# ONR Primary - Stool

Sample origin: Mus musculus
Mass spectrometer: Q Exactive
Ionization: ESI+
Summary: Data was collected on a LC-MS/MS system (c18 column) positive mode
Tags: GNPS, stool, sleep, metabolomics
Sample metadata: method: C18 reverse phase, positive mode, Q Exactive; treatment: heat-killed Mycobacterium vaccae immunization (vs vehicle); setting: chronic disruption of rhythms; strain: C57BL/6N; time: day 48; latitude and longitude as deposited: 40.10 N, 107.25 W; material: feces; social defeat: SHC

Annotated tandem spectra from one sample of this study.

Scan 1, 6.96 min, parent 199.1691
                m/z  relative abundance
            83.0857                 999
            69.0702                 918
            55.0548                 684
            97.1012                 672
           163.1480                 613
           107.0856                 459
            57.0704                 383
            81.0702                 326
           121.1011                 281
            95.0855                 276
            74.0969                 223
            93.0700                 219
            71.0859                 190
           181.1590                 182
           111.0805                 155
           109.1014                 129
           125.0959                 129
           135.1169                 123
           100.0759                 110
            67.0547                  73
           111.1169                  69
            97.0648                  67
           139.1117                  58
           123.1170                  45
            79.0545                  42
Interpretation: The ion is C12H23O2+. Confidence 1.00.
Chance of each structure: 5-Dodecanolide, CCCCCCCC1CCCC(=O)O1 as [M+H]+, p=0.30; 3-hydroxylauric acid, CCCCCCCCCC(O)CC(=O)O as [M+H-H2O]+, p=0.03; other, p=0.67
Peaks: 55.0548: C4H7+; 57.0704: C4H9+; 67.0547: C5H7+; 69.0702: C5H9+; 71.0859: C5H11+; 79.0545: C6H7+; 81.0702: C6H9+; 83.0857: C6H11+; 93.0700: C7H9+; 95.0855: C7H11+; 97.0648: C6H9O+; 97.1012: C7H13+; 107.0856: C8H11+; 109.1014: C8H13+; 111.0805: C7H11O+; 111.1169: C8H15+; 121.1011: C9H13+; 123.1170: C9H15+; 125.0959: C8H13O+; 135.1169: C10H15+; 139.1117: C9H15O+; 163.1480: C12H19+; 181.1590: C12H21O+

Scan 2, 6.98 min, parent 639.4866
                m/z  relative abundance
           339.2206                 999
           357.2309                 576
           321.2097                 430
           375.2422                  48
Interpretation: Not annotated.

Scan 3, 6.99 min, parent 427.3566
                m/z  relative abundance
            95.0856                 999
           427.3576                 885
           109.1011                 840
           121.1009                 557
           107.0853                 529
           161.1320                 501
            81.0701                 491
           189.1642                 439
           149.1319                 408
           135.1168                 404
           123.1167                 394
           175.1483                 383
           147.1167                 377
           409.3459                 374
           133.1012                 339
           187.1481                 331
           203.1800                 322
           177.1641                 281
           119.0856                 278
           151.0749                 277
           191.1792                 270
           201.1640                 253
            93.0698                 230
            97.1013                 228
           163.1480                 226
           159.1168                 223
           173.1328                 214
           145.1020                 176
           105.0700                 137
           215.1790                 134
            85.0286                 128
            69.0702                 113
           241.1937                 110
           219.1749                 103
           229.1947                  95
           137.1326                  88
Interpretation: The ion is C29H47O2+. Confidence 0.97.
Peaks: 69.0702: C5H9+; 81.0701: C6H9+; 85.0286: C4H5O2+; 93.0698: C7H9+; 95.0856: C7H11+; 97.1013: C7H13+; 105.0700: C8H9+; 107.0853: C8H11+; 109.1011: C8H13+; 119.0856: C9H11+; 121.1009: C9H13+; 123.1167: C9H15+; 133.1012: C10H13+; 135.1168: C10H15+; 137.1326: C10H17+; 145.1020: C11H13+; 147.1167: C11H15+; 149.1319: C11H17+; 151.0749: C9H11O2+; 159.1168: C12H15+; 161.1320: C12H17+; 163.1480: C12H19+; 173.1328: C13H17+; 175.1483: C13H19+; 177.1641: C13H21+; 187.1481: C14H19+; 189.1642: C14H21+; 191.1792: C14H23+; 201.1640: C15H21+; 203.1800: C15H23+; 215.1790: C16H23+; 219.1749: C15H23O+; 229.1947: C17H25+; 409.3459: C29H45O+; 427.3576: C29H47O2+ precursor

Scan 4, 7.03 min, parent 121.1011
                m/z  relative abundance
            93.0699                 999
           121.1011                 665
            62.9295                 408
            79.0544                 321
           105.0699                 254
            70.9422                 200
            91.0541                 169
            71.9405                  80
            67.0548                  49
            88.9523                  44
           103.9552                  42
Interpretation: The ion is C9H13+. Confidence 1.00.
Peaks: 67.0548: C5H7+; 79.0544: C6H7+; 91.0541: C7H7+; 93.0699: C7H9+; 105.0699: C8H9+; 121.1011: C9H13+ precursor

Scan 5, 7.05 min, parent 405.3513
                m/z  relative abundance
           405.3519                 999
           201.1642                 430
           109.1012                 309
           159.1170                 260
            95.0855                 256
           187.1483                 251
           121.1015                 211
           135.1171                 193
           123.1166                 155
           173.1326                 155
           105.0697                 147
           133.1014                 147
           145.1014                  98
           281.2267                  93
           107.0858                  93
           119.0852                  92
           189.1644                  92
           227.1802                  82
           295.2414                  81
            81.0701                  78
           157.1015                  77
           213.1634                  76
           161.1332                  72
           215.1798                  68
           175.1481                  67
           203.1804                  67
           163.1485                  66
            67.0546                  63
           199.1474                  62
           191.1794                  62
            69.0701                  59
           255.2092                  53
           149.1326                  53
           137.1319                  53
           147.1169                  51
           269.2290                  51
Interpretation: The ion is C30H45+. Confidence 0.98.
Peaks: 67.0546: C5H7+; 69.0701: C5H9+; 81.0701: C6H9+; 95.0855: C7H11+; 105.0697: C8H9+; 107.0858: C8H11+; 109.1012: C8H13+; 119.0852: C9H11+; 121.1015: C9H13+; 123.1166: C9H15+; 133.1014: C10H13+; 135.1171: C10H15+; 137.1319: C10H17+; 145.1014: C11H13+; 147.1169: C11H15+; 149.1326: C11H17+; 157.1015: C12H13+; 159.1170: C12H15+; 161.1332: C12H17+; 163.1485: C12H19+; 173.1326: C13H17+; 175.1481: C13H19+; 187.1483: C14H19+; 189.1644: C14H21+; 191.1794: C14H23+; 199.1474: C15H19+; 201.1642: C15H21+; 203.1804: C15H23+; 213.1634: C16H21+; 215.1798: C16H23+; 227.1802: C17H23+; 281.2267: C21H29+; 295.2414: C22H31+; 405.3519: C30H45+ precursor

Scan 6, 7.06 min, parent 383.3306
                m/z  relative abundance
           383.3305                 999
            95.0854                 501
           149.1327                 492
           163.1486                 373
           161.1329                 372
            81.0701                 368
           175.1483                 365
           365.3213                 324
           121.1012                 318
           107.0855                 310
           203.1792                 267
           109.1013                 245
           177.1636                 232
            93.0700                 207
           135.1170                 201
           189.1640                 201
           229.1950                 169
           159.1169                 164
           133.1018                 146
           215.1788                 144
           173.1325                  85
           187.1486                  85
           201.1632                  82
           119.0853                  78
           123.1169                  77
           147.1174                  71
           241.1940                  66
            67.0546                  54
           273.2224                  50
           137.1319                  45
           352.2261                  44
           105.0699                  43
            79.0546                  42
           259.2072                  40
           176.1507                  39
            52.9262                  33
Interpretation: The ion is C27H43O+. Class: Steroids and steroid derivatives. Confidence 1.00.
Peaks: 67.0546: C5H7+; 79.0546: C6H7+; 81.0701: C6H9+; 93.0700: C7H9+; 95.0854: C7H11+; 105.0699: C8H9+; 107.0855: C8H11+; 109.1013: C8H13+; 119.0853: C9H11+; 121.1012: C9H13+; 123.1169: C9H15+; 133.1018: C10H13+; 135.1170: C10H15+; 137.1319: C10H17+; 147.1174: C11H15+; 149.1327: C11H17+; 159.1169: C12H15+; 161.1329: C12H17+; 163.1486: C12H19+; 173.1325: C13H17+; 175.1483: C13H19+; 177.1636: C13H21+; 187.1486: C14H19+; 189.1640: C14H21+; 201.1632: C15H21+; 203.1792: C15H23+; 215.1788: C16H23+; 229.1950: C17H25+; 273.2224: C19H29O+; 365.3213: C27H41+; 383.3305: C27H43O+ precursor

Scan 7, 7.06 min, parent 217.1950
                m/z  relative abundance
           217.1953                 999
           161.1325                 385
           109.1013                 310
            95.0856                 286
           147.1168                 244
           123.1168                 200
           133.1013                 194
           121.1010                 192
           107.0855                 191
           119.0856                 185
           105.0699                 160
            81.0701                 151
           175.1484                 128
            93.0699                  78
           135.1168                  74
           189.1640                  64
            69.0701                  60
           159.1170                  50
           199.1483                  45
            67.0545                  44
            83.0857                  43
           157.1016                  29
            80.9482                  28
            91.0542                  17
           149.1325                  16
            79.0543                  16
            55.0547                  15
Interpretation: The ion is C16H25+. Confidence 1.00.
Peaks: 55.0547: C4H7+; 67.0545: C5H7+; 69.0701: C5H9+; 79.0543: C6H7+; 81.0701: C6H9+; 83.0857: C6H11+; 91.0542: C7H7+; 93.0699: C7H9+; 95.0856: C7H11+; 105.0699: C8H9+; 107.0855: C8H11+; 109.1013: C8H13+; 119.0856: C9H11+; 121.1010: C9H13+; 123.1168: C9H15+; 133.1013: C10H13+; 135.1168: C10H15+; 147.1168: C11H15+; 149.1325: C11H17+; 159.1170: C12H15+; 161.1325: C12H17+; 175.1484: C13H19+; 189.1640: C14H21+; 217.1953: C16H25+ precursor

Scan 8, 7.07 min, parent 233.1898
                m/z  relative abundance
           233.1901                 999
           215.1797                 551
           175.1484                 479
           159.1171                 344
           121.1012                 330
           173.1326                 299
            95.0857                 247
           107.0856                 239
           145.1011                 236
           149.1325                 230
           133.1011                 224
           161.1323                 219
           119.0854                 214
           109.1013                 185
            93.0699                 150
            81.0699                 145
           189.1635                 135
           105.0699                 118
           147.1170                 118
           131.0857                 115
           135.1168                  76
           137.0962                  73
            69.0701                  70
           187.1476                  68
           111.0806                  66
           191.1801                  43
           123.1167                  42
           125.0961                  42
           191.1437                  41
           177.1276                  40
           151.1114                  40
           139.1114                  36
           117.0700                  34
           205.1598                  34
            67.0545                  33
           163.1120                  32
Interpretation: The ion is C16H25O+. Confidence 1.00.
Peaks: 67.0545: C5H7+; 69.0701: C5H9+; 81.0699: C6H9+; 93.0699: C7H9+; 95.0857: C7H11+; 105.0699: C8H9+; 107.0856: C8H11+; 109.1013: C8H13+; 111.0806: C7H11O+; 117.0700: C9H9+; 119.0854: C9H11+; 121.1012: C9H13+; 123.1167: C9H15+; 125.0961: C8H13O+; 131.0857: C10H11+; 133.1011: C10H13+; 135.1168: C10H15+; 137.0962: C9H13O+; 139.1114: C9H15O+; 145.1011: C11H13+; 147.1170: C11H15+; 149.1325: C11H17+; 151.1114: C10H15O+; 159.1171: C12H15+; 161.1323: C12H17+; 163.1120: C11H15O+; 173.1326: C13H17+; 175.1484: C13H19+; 177.1276: C12H17O+; 187.1476: C14H19+; 189.1635: C14H21+; 191.1437: C13H19O+; 191.1801: C14H23+; 205.1598: C14H21O+; 215.1797: C16H23+; 233.1901: C16H25O+ precursor

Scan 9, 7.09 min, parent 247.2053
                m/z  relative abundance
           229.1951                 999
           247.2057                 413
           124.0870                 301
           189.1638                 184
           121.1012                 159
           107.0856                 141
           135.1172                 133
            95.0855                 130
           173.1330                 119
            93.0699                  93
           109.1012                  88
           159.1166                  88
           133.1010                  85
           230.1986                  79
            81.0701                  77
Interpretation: The ion is C17H27O+. Confidence 1.00.
Chance of each structure for C17H26O [M+H]+: CC(=O)CC1(C)C2CC3(CC=C2C)C(C)CCC13, p=0.13; CCC=CCC=CCC=CCC=CCCC(C)=O (in silico), p=0.03; other, p=0.84
Peaks: 81.0701: C6H9+; 93.0699: C7H9+; 95.0855: C7H11+; 107.0856: C8H11+; 109.1012: C8H13+; 121.1012: C9H13+; 133.1010: C10H13+; 135.1172: C10H15+; 159.1166: C12H15+; 173.1330: C13H17+; 189.1638: C14H21+; 229.1951: C17H25+; 247.2057: C17H27O+ precursor

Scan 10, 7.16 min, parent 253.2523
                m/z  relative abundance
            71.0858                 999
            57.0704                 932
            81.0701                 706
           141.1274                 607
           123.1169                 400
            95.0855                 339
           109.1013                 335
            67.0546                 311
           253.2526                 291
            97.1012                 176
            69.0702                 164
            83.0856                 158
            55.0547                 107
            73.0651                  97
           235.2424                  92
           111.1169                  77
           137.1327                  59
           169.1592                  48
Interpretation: The ion is C17H33O+. Class: Fatty Acyls. Confidence 1.00.
Peaks: 55.0547: C4H7+; 57.0704: C4H9+; 67.0546: C5H7+; 69.0702: C5H9+; 71.0858: C5H11+; 73.0651: C4H9O+; 81.0701: C6H9+; 83.0856: C6H11+; 95.0855: C7H11+; 97.1012: C7H13+; 109.1013: C8H13+; 111.1169: C8H15+; 123.1169: C9H15+; 137.1327: C10H17+; 141.1274: C9H17O+; 169.1592: C11H21O+; 235.2424: C17H31+; 253.2526: C17H33O+ precursor

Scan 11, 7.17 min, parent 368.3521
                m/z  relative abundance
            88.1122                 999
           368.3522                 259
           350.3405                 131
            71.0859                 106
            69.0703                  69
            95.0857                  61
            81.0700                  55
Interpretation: Likely formula C23H45NO2 ([M+H]+, ion C23H46NO2+). Class: Fatty Acyls. Confidence 0.93.
Peaks: 69.0703: C5H9+; 71.0859: C5H11+; 81.0700: C6H9+; 88.1122: C5H14N+; 95.0857: C7H11+; 350.3405: C23H44NO+; 368.3522: C23H46NO2+ precursor

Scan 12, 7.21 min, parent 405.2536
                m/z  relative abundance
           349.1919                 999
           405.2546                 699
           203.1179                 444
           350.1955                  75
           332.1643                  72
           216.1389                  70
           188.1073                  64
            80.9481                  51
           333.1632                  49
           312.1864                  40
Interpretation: Likely formula C26H32N2O2 ([M+H]+, ion C26H33N2O2+). Confidence 0.72.
Peaks: 188.1073: C12H14NO+; 203.1179: C12H15N2O+; 216.1389: C14H18NO+; 332.1643: C22H22NO2+; 349.1919: C22H25N2O2+; 405.2546: C26H33N2O2+ precursor

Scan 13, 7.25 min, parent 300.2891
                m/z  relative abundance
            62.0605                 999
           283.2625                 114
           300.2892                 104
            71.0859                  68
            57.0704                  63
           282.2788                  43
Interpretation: Palmitoylethanolamide, C18H37NO2, [M+H]+, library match (level 2). SMILES CCCCCCCCCCCCCCCC(=O)NCCO Chain, branch and double-bond positions are not determined. Class: Organic acids and derivatives / Carboximidic acids and derivatives.
Peaks: 57.0704: C4H9+; 62.0605: C2H8NO+; 71.0859: C5H11+; 282.2788: C18H36NO+; 283.2625: C18H35O2+; 300.2892: C18H38NO2+ precursor

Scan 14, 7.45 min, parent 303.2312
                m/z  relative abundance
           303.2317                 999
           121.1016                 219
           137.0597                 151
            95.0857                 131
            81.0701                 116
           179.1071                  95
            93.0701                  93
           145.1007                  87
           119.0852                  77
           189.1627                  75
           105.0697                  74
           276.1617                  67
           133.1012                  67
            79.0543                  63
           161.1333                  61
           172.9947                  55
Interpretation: The ion is C20H31O2+. Class: Prenol lipids. Confidence 1.00.
Peaks: 79.0543: C6H7+; 81.0701: C6H9+; 93.0701: C7H9+; 95.0857: C7H11+; 105.0697: C8H9+; 119.0852: C9H11+; 121.1016: C9H13+; 133.1012: C10H13+; 137.0597: C8H9O2+; 145.1007: C11H13+; 161.1333: C12H17+; 179.1071: C11H15O2+; 303.2317: C20H31O2+ precursor

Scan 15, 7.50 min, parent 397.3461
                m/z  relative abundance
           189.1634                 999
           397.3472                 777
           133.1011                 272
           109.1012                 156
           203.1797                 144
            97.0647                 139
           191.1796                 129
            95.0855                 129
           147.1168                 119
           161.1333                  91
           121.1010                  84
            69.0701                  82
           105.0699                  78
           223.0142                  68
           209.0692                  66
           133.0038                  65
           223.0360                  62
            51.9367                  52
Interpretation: The ion is C28H45O+. Confidence 0.97.
Peaks: 69.0701: C5H9+; 95.0855: C7H11+; 97.0647: C6H9O+; 105.0699: C8H9+; 109.1012: C8H13+; 121.1010: C9H13+; 133.1011: C10H13+; 147.1168: C11H15+; 161.1333: C12H17+; 189.1634: C14H21+; 191.1796: C14H23+; 203.1797: C15H23+; 397.3472: C28H45O+ precursor

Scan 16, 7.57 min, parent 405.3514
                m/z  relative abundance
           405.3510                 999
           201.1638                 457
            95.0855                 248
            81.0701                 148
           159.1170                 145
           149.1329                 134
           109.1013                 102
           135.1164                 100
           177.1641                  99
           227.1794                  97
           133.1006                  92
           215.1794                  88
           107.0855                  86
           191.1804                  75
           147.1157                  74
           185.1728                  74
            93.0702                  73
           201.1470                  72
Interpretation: The ion is C30H45+. Confidence 0.92.
Peaks: 81.0701: C6H9+; 93.0702: C7H9+; 95.0855: C7H11+; 107.0855: C8H11+; 109.1013: C8H13+; 133.1006: C10H13+; 135.1164: C10H15+; 149.1329: C11H17+; 159.1170: C12H15+; 177.1641: C13H21+; 191.1804: C14H23+; 201.1638: C15H21+; 215.1794: C16H23+; 227.1794: C17H23+; 405.3510: C30H45+ precursor

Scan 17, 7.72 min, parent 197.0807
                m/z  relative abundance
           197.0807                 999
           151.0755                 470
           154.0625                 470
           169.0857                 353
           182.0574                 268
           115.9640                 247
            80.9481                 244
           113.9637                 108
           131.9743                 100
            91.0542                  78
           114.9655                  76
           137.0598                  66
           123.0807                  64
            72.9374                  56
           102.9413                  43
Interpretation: Likely formula C10H12O4 ([M+H]+, ion C10H13O4+). Confidence 0.98.
Chance of each structure for C10H12O4 [M+H]+: 4,5-dimethoxy-3,6-dimethylcyclohexa-3,5-diene-1,2-dione, COC1=C(C)C(=O)C(=O)C(C)=C1OC, p=0.06; Aurantiogliocladin, COC1=C(OC)C(=O)C(C)=C(C)C1=O, p=0.06; other, p=0.88
Peaks: 91.0542: C7H7+; 123.0807: C8H11O+; 137.0598: C8H9O2+; 151.0755: C9H11O2+; 154.0625: C8H10O3+•; 169.0857: C9H13O3+; 182.0574: C9H10O4+•; 197.0807: C10H13O4+ precursor

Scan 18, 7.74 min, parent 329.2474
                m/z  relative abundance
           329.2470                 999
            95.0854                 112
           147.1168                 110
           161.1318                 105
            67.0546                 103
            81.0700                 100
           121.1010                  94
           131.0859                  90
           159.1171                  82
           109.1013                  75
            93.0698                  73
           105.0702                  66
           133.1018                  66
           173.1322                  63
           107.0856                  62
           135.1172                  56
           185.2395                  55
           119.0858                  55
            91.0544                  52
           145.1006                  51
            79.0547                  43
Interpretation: The ion is C22H33O2+. Class: Fatty Acyls. Confidence 1.00.
Peaks: 67.0546: C5H7+; 79.0547: C6H7+; 81.0700: C6H9+; 91.0544: C7H7+; 93.0698: C7H9+; 95.0854: C7H11+; 105.0702: C8H9+; 107.0856: C8H11+; 109.1013: C8H13+; 119.0858: C9H11+; 121.1010: C9H13+; 131.0859: C10H11+; 133.1018: C10H13+; 135.1172: C10H15+; 145.1006: C11H13+; 147.1168: C11H15+; 159.1171: C12H15+; 161.1318: C12H17+; 173.1322: C13H17+; 329.2470: C22H33O2+ precursor
